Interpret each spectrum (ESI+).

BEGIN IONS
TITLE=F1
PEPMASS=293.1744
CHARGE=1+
81.070 7 C6H9+
93.070 11 C7H9+
95.086 8 C7H11+
105.070 4 C8H9+
107.049 100 C7H7O+
107.086 6 C8H11+
108.053 8
109.065 6 C7H9O+
109.101 10 C8H13+
119.085 5 C9H11+
121.065 16 C8H9O+
121.101 15
133.065 7 C9H9O+
139.112 7 C9H15O+
147.080 22 C10H11O+
149.096 8 C10H13O+
159.081 5 C11H11O+
159.117 5
167.106 6 C10H15O2+
173.096 5 C12H13O+
201.163 4 C15H21+ loss of C2H4O4
211.148 5 C16H19+ loss of CH6O4
229.159 25 C16H21O+ loss of CH2O2 + H2O
230.162 5
275.164 6 C17H23O3+ loss of H2O
293.175 9 precursor
END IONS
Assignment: Likely formula C17H24O4 ([M+H]+, ion C17H25O4+). Elutes at 3.8 min.
Chance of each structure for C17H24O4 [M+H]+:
- CC1(C(=O)O)CCCC2(C)C1CCC1=CC(=O)CCC12O, p=33%
- Aquilarabietic acid K, CC1(C(=O)O)CCCC2(C)C3CCC(=O)CC3C(=O)CC12, p=3%
- not listed, p=64%

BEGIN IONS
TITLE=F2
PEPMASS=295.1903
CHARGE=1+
55.055 29 C4H7+
67.055 66 C5H7+
69.070 47 C5H9+
71.050 40 C4H7O+
79.055 35 C6H7+
81.070 77 C6H9+
83.086 30 C6H11+
93.070 73 C7H9+
95.086 100 C7H11+
97.065 32 C6H9O+
107.086 57 C8H11+
109.102 63 C8H13+
111.117 31 C8H15+
119.086 34 C9H11+
121.065 34 C8H9O+
121.101 79
123.117 41
133.101 29
135.080 32 C9H11O+
135.117 42
145.101 28
157.101 43 C12H13+
163.075 26 C10H11O2+
171.117 26
241.158 27 C17H21O+ loss of 3 H2O
249.185 37 C16H25O2+ loss of CH2O2
259.169 31 C17H23O2+ loss of 2 H2O
277.180 30 C17H25O3+ loss of H2O
END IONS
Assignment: Composition C17H27O4+; not identified further. Elutes at 3.8 min.

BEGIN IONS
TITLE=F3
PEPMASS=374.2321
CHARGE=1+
57.071 10 C4H9+
74.097 92 C4H12N+
81.070 7 C6H9+
93.070 10 C7H9+
95.086 9 C7H11+
107.086 13 C8H11+
119.086 7 C9H11+
121.065 7 C8H9O+
121.102 10
131.086 9
133.101 8
135.080 8 C9H11O+
137.060 16 C8H9O2+
145.101 8
147.080 18 C10H11O+
151.039 39 C8H7O3+
161.097 9 C11H13O+
195.117 9 C15H15+
203.070 8 C12H11O3+
209.114 8
251.180 25 C19H23+
269.189 22 C19H25O+
297.184 10 C20H25O2+ loss of C2H7NO2
315.195 27 C20H27O3+ loss of C2H5NO
316.196 10
356.222 35 C22H30NO3+ loss of H2O
357.226 10
374.233 100 precursor
END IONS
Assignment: Composition C22H32NO4+; not identified further. Elutes at 3.8 min.

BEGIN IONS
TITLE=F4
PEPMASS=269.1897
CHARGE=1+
69.070 22 C5H9+
81.071 28 C6H9+
93.070 27 C7H9+
95.086 34 C7H11+
105.070 29 C8H9+
107.086 31 C8H11+
119.086 33 C9H11+
121.101 21
131.086 29
133.101 23
143.085 20 C11H11+
145.101 24
147.080 25 C10H11O+
157.101 23 C12H13+
159.117 23
171.080 59 C12H11O+ loss of C7H14
171.116 27 C13H15+ loss of C6H10O
183.117 23 C14H15+ loss of C5H10O
185.133 21 C14H17+ loss of C5H8O
197.133 43 C15H17+ loss of C4H8O
209.133 25 C16H17+ loss of C3H8O
211.148 26 C16H19+ loss of C3H6O
213.128 21 C15H17O+ loss of C4H8
225.163 23 C17H21+ loss of C2H4O
227.143 53 C16H19O+ loss of C3H6
241.195 31 C18H25+ loss of CO
251.179 20 C19H23+ loss of H2O
269.190 100 precursor
END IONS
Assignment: Composition C19H25O+; not identified further. Possibly an in-source product of F3. Elutes at 3.8 min.

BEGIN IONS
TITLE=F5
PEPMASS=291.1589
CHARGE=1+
69.070 25 C5H9+
71.050 20 C4H7O+
81.070 33 C6H9+
93.070 31 C7H9+
95.086 25 C7H11+
97.065 32 C6H9O+
105.070 26 C8H9+
107.086 32 C8H11+
109.065 18 C7H9O+
109.101 18 C8H13+
119.086 21 C9H11+
121.065 19 C8H9O+
121.101 18
131.086 24
133.101 22
135.080 18 C9H11O+
145.101 28
147.117 26
159.117 31
175.111 49 C12H15O+
185.132 25 C14H17+
199.148 24 C15H19+ loss of C2H4O4
217.158 23 C15H21O+ loss of C2H2O3
227.143 100 C16H19O+ loss of CH2O2 + H2O
228.147 22
245.153 82 C16H21O2+ loss of CH2O2
273.148 23 C17H21O3+ loss of H2O
291.159 70 precursor
END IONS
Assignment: Likely formula C17H22O4 ([M+H]+, ion C17H23O4+). Elutes at 3.8 min.

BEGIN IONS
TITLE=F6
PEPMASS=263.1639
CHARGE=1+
69.070 40 C5H9+
81.070 64 C6H9+
93.070 45 C7H9+
95.049 37 C6H7O+
95.086 46 C7H11+
105.070 57 C8H9+
107.086 79 C8H11+
109.065 36 C7H9O+
109.102 57 C8H13+
119.086 62 C9H11+
121.065 48 C8H9O+
121.102 38
131.086 51
135.080 52 C9H11O+
143.086 54 C11H11+
145.101 39
147.080 39 C10H11O+
157.101 36 C12H13+
159.080 34 C11H11O+
159.117 42
171.080 35
175.076 36 C11H11O2+ loss of C5H12O
199.148 49 C15H19+ loss of CH2O2 + H2O
217.122 34 C14H17O2+ loss of C2H6O
217.158 44 C15H21O+ loss of CH2O2
227.143 100 C16H19O+ loss of 2 H2O
245.154 63 C16H21O2+ loss of H2O
263.163 50 precursor
END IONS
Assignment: Composition C16H23O3+; not identified further. Elutes at 3.8 min.

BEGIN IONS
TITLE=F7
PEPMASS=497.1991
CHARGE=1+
74.097 19
331.100 100 C12H20NaO9+
332.103 16
497.199 95 precursor
END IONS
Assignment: Likely formula C22H34O11 ([M+Na]+, ion C22H34NaO11+). Elutes at 3.8 min.

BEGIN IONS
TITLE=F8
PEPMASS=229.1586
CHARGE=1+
55.055 7 C4H7+
67.055 9 C5H7+
69.070 6 C5H9+
81.070 8 C6H9+
83.086 8 C6H11+
93.070 4 C7H9+
95.086 20 C7H11+
97.102 5 C7H13+
105.070 4 C8H9+
107.049 38 C7H7O+
109.101 35 C8H13+
119.086 5 C9H11+
121.065 7 C8H9O+
121.101 5
131.085 5
133.065 37 C9H9O+ loss of C7H12
134.068 4
145.065 10 C10H9O+ loss of C6H12
145.102 5
147.080 100 C10H11O+ loss of C6H10
148.084 12
159.080 62 C11H11O+ loss of C5H10
159.116 4
160.084 9
171.116 6 C13H15+ loss of C3H6O
173.096 21 C12H13O+ loss of C4H8
186.091 8
229.158 28 precursor
END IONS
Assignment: Composition C16H21O+; not identified further. Elutes at 3.8 min.

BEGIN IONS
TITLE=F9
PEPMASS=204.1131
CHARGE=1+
81.070 9 C6H9+
85.065 6 C5H9O+
91.055 10 C7H7+
93.070 9 C7H9+
95.050 8 C6H7O+
95.085 7 C7H11+
102.092 15
105.070 14 C8H9+ loss of C3H5N3O
107.086 9 C8H11+ loss of C3H3N3O
109.065 7 C7H9O+ loss of C4H5N3
119.086 17 C9H11+ loss of C2H3N3O
120.056 100 C6H6N3+ loss of C5H8O
121.101 6
125.023 6
131.085 7
133.101 10
135.117 8
145.101 13
147.081 13 C10H11O+ loss of CH3N3
147.116 11
149.096 9 C10H13O+ loss of CHN3
159.080 6
159.117 14
161.095 7
161.132 6
187.111 6
191.034 10
204.112 15 precursor
END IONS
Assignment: Likely formula C11H13N3O ([M+H]+, ion C11H14N3O+). Elutes at 3.8 min.

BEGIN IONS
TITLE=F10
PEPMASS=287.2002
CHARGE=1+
69.070 29 C5H9+
81.070 50 C6H9+
93.070 42 C7H9+
95.086 56 C7H11+
105.070 48 C8H9+
107.086 40 C8H11+
109.101 37 C8H13+
119.086 41 C9H11+
131.085 41
133.101 32
135.081 31 C9H11O+
143.085 35 C11H11+
145.101 38
147.117 28
149.096 27 C10H13O+
157.101 46 C12H13+
159.117 52
161.096 31 C11H13O+
171.117 39 C13H15+
173.132 79 C13H17+
175.111 28 C12H15O+
183.117 26 C14H15+
185.133 41 C14H17+
199.148 73 C15H19+ loss of C4H8O2
213.127 25 C15H17O+ loss of C4H10O
241.195 58 C18H25+ loss of CH2O2
269.190 36 C19H25O+ loss of H2O
287.201 100 precursor
END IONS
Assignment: Composition C19H27O2+; not identified further. Elutes at 3.8 min.

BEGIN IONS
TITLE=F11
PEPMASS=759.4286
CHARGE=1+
373.198 15 C20H30NaO5+
391.209 100 C20H32NaO6+
392.212 25
393.216 4
END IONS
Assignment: Composition C40H64NaO12+; not identified further. Elutes at 3.8 min.

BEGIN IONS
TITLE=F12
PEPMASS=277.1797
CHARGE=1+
67.055 38 C5H7+
69.071 23 C5H9+
81.070 56 C6H9+
93.070 63 C7H9+
95.086 57 C7H11+
105.070 29 C8H9+
107.086 48 C8H11+
109.065 36 C7H9O+
109.101 29 C8H13+
119.086 37 C9H11+
121.065 27 C8H9O+
121.101 100
123.080 48 C8H11O+
131.085 28
133.101 29
135.080 26 C9H11O+
135.117 37
145.101 35
147.080 25 C10H11O+
149.097 20 C10H13O+
157.101 28 C12H13+
159.116 31
171.117 27 C13H15+
173.096 28 C12H13O+
173.133 28 C13H17+
213.164 21 C16H21+ loss of CH2O2 + H2O
231.174 30 C16H23O+ loss of CH2O2
277.180 44 precursor
END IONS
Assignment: Composition C17H25O3+; not identified further. Elutes at 3.8 min.

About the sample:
Source given for the study: environmental samples
Mass spectrometer: Q Exactive HF
Preparation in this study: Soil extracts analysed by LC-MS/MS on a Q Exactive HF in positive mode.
Material: forest soil
Method: positive mode LC-MS/MS, Q Exactive HF
Setting: forest
Project: Tuebingen Forest Soil Meta-Metabolome
Tags: Soil, Meta-Metabolome
